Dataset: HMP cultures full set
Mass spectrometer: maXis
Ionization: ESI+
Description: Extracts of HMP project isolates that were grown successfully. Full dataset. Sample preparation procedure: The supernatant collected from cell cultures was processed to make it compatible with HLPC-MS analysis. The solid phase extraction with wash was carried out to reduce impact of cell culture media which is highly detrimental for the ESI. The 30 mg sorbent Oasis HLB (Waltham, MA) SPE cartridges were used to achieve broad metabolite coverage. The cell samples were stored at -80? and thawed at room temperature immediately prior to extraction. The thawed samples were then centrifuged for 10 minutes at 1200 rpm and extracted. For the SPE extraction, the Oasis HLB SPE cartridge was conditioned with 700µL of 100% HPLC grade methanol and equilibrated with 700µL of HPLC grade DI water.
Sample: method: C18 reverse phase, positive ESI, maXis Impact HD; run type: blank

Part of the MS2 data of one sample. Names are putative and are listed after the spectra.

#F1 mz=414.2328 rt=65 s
1) 130.0464 45
2) 143.1125 63
3) 147.0708 116
4) 244.1253 1000 (C5H18N5O6+)
5) 245.1288 117
#F2 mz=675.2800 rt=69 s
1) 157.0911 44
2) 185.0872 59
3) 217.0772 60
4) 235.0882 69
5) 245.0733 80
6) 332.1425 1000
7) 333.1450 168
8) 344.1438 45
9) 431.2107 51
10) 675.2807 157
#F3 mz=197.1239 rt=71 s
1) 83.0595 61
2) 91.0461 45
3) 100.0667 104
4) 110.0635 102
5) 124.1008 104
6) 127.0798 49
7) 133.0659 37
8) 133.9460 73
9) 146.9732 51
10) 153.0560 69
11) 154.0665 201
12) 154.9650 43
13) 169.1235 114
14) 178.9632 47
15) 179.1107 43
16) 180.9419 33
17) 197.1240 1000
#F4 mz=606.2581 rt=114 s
1) 140.0636 182
2) 181.0569 116
3) 185.0867 131
4) 203.0992 415
5) 217.0771 228
6) 231.0942 396 (C4H15N4O7+)
7) 243.1300 144 (C6H19N4O6+)
8) 245.0740 597
9) 346.1215 574
10) 358.1629 143 (C17H26O8+•)
11) 376.1695 479 (C15H26N3O8+)
12) 377.1707 119
13) 447.1669 141
14) 457.1561 146
15) 475.1635 695 (C18H27N4O11+)
16) 476.1680 185
17) 588.2441 132
18) 606.2567 1000 (C24H40N5O13+ (precursor))
#F5 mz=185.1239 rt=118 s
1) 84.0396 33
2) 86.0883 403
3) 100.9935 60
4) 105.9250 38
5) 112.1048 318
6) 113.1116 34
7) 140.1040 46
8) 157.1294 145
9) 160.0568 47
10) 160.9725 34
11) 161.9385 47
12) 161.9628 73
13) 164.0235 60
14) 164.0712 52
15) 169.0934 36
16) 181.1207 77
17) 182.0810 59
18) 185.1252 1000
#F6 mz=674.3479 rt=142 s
1) 130.0430 94
2) 136.0687 50
3) 143.1104 55
4) 147.0702 176
5) 171.1100 51
6) 227.1008 55
7) 233.1262 160
8) 244.1256 1000 (C5H18N5O6+)
9) 245.1275 131
10) 261.1221 90 (C14H17N2O3+)
11) 268.1613 65 (C8H22N5O5+)
12) 332.1472 45
13) 431.2268 55
14) 504.2417 664
15) 505.2449 203
16) 674.3492 205 (C32H48N7O9+ (precursor))
#F7 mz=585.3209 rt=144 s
1) 86.0882 144
2) 131.1123 93
3) 183.1075 50 (C4H15N4O4+)
4) 199.1043 121 (C4H15N4O5+)
5) 227.0977 89 (C5H15N4O6+)
6) 229.1148 137 (C5H17N4O6+)
7) 242.1457 104 (C6H20N5O5+)
8) 344.1794 1000 (C15H26N3O6+)
9) 345.1824 203
10) 585.3213 203 (C26H45N6O9+ (precursor))
#F8 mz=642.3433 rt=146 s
1) 115.0798 105
2) 118.0797 47
3) 143.1117 45
4) 198.1204 101
5) 226.1145 280 (C5H16N5O5+)
6) 355.1594 111
7) 357.1736 66
8) 455.2119 51
9) 472.2368 1000
10) 473.2405 229
11) 525.2667 104
12) 642.3427 169 (C28H48N7O10+ (precursor))
#F9 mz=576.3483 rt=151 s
1) 86.0882 46
2) 110.0641 427
3) 116.0633 125
4) 138.0610 52
5) 178.1296 355 (C5H16N5O2+)
6) 183.1452 294
7) 211.1414 348 (C9H17N5O+•)
8) 223.1520 433
9) 224.1544 46
10) 229.1512 61
11) 251.1472 597
12) 252.1519 82
13) 326.2051 649
14) 327.2064 130
15) 439.2871 48 (C22H39N4O5+)
16) 461.2849 233
17) 462.2885 47
18) 576.3472 1000 (C28H46N7O6+ (precursor))
#F10 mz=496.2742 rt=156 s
1) 86.0878 72
2) 171.1068 43
3) 183.1452 217
4) 215.1337 206
5) 266.1103 330
6) 328.2237 94
7) 351.1993 1000
8) 352.2026 172
9) 379.1945 277 (C18H27N4O5+)
10) 380.2008 59
11) 496.2702 74 (C23H38N5O7+ (precursor))
#F11 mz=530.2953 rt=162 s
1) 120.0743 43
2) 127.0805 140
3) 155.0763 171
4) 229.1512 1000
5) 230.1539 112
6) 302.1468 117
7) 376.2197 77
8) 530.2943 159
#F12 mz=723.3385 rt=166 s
1) 86.0869 226
2) 116.0668 334
3) 146.0766 183 (C7H10F2N+)
4) 157.0912 159
5) 167.0714 137
6) 212.0806 132 (C12H10N3O+)
7) 229.1518 1000
8) 245.1020 129
9) 261.1041 181
10) 289.0981 337
11) 319.1742 129
12) 326.2049 127
13) 329.0956 151
14) 343.1859 127
15) 360.1396 291
16) 440.2523 544
17) 615.2076 140
18) 714.8245 191

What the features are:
F1 (414.2328): C18H32N5O6+; most likely C18H31N5O6 as [M+H]+. No structure assigned. Likely class: Polypeptides.
Possible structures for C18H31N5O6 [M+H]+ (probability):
- CCC(C)C(NC(=O)CN)C(=O)N1CCCC1C(=O)NC(CCC(N)=O)C(=O)O (in silico) (0.11)
- CC(C)CC(NC(=O)CN)C(=O)N1CCCC1C(=O)NC(CCC(N)=O)C(=O)O (in silico) (0.05)
- something else (0.84)
F2 (675.2800): C27H43N6O14+; most likely C27H42N6O14 as [M+H]+. No structure assigned. Likely class: Polypeptides.
F3 (197.1239): No confident match or formula.
F4 (606.2581): C24H40N5O13+; most likely C24H39N5O13 as [M+H]+. No structure assigned.
Possible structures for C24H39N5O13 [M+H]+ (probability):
- CCC(C)C(NC(=O)C(CCC(=O)O)NC(=O)C(CC(=O)O)NC(=O)C(CCC(=O)O)NC(=O)C(N)C(C)O)C(=O)O (in silico) (0.06)
- CC(C)CC(NC(=O)C(CCC(=O)O)NC(=O)C(CC(=O)O)NC(=O)C(CCC(=O)O)NC(=O)C(N)C(C)O)C(=O)O (in silico) (0.04)
- something else (0.90)
F5 (185.1239): Unassigned.
F6 (674.3479): C32H48N7O9+; most likely C32H47N7O9 as [M+H]+. No structure assigned. Confidence 0.92.
Possible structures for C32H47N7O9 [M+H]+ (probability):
- CC(N)C(=O)NC(C(=O)N1CCCC1C(=O)NC(Cc1ccc(O)cc1)C(=O)N1CCCC1C(=O)NC(CCC(N)=O)C(=O)O)C(C)C (0.51)
- something else (0.49)
F7 (585.3209): C26H45N6O9+; most likely C26H44N6O9 as [M+H]+. No structure assigned. Confidence 0.96.
F8 (642.3433): C28H48N7O10+; most likely C28H47N7O10 as [M+H]+. No structure assigned.
F9 (576.3483): C28H46N7O6+; most likely C28H45N7O6 as [M+H]+. No structure assigned. Likely class: Polypeptides. Confidence 0.96.
Possible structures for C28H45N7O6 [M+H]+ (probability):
- CC(C)CC(NC(=O)C1CCCN1C(=O)C(CC(C)C)NC(=O)C(N)Cc1cnc[nH]1)C(=O)N1CCCC1C(=O)O (0.13)
- CCC(C)C(NC(=O)C1CCCN1C(=O)C(NC(=O)C(N)Cc1cnc[nH]1)C(C)CC)C(=O)N1CCCC1C(=O)O (in silico) (0.04)
- CCC(C)C(NC(=O)C(N)Cc1cnc[nH]1)C(=O)N1CCCC1C(=O)NC(CC(C)C)C(=O)N1CCCC1C(=O)O (in silico) (0.03)
- something else (0.80)
F10 (496.2742): C23H38N5O7+; most likely C23H37N5O7 as [M+H]+. No structure assigned. Likely class: Polypeptides. Confidence 0.91.
Possible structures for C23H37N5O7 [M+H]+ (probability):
- CCC(C)C(NC(=O)C1CCCN1C(=O)CNC(=O)C1CCC(=O)N1)C(=O)NC(C(=O)O)C(C)C (in silico) (0.15)
- CC(C)CC(NC(=O)C1CCCN1C(=O)CNC(=O)C1CCC(=O)N1)C(=O)NC(C(=O)O)C(C)C (in silico) (0.04)
- something else (0.81)
F11 (530.2953): C27H40N5O6+; most likely C27H39N5O6 as [M+H]+. No structure assigned. Likely class: Polypeptides. Confidence 0.99.
Possible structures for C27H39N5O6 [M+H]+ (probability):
- CCC(C)C(NC(=O)C1CCCN1C(=O)C(Cc1ccccc1)NC(=O)C1CCCN1C(=O)CN)C(=O)O (0.45)
- CC(C)CC(NC(=O)C1CCCN1C(=O)C(Cc1ccccc1)NC(=O)C1CCCN1C(=O)CN)C(=O)O (0.14)
- something else (0.41)
F12 (723.3385): Formula C37H45F3N8O2S ([M+H]+), rings plus double bonds: 18. No structure assigned.
